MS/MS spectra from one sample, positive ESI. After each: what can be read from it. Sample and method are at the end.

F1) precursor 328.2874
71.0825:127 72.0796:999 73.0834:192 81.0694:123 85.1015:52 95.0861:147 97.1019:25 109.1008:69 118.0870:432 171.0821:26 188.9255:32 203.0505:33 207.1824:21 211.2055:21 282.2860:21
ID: C19H38NO3+; most likely C19H37NO3 as [M+H]+. No structure assigned. Likely class: Carboxylic acids and derivatives. Elutes at 261 s.

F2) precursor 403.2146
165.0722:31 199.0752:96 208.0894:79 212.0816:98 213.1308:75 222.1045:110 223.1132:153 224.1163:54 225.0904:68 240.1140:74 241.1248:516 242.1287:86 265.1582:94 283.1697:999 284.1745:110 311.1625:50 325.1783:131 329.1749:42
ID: C23H31O6+; most likely C23H30O6 as [M+H]+. No structure assigned. Elutes at 185 s.

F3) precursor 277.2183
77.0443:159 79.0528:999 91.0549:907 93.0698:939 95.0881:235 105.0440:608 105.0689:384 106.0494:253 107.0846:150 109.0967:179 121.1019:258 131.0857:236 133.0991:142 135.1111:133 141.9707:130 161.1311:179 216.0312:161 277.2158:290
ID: Composition C18H29O2+; not identified further. Elutes at 223 s.
Chance of each structure for C18H28O2 [M+H]+: 0.11 Bolandiol, CC12CCC3C4CCC(O)C=C4CCC3C1CCC2O; 0.07 19-Nor-5-androstenediol, CC12CCC3C4CCC(O)CC4=CCC3C1CCC2O; 0.82 other

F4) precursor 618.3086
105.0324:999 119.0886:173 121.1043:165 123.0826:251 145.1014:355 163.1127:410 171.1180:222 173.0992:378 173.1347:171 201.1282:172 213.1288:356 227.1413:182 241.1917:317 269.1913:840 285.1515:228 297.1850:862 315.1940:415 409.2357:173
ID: Composition C36H44NO8+; not identified further. Likely class: Prenol lipids. Elutes at 269 s.

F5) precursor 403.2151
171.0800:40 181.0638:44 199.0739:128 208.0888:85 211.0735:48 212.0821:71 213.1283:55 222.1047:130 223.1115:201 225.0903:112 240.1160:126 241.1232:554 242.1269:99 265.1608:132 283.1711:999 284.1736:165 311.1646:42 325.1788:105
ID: C23H31O6+; most likely C23H30O6 as [M+H]+. No structure assigned. Elutes at 175 s.

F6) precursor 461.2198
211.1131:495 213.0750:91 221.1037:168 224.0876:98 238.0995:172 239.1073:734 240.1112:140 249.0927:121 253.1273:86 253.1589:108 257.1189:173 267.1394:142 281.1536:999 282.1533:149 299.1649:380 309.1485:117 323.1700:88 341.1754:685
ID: Composition C25H33O8+; not identified further. Elutes at 177 s.
Chance of each structure: 0.08 COC(=O)C1(C)CCC(OC(C)=O)C2(C)c3c(O)cc(C(C)C)cc3C(=O)C(OC(C)=O)C12 as [M+H]+; 0.03 COC(=O)C1(C)C(O)CC(OC(C)=O)C2(C)c3c(O)cc(C(C)C)cc3C(O)C(OC(C)=O)C12 as [M+H-H2O]+; 0.89 other

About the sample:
Instrument: Maxis II HD Bruker q-TOF
Study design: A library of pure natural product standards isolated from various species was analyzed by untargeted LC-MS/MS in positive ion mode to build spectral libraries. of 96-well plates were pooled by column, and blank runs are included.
Run details: run type: standard
Title: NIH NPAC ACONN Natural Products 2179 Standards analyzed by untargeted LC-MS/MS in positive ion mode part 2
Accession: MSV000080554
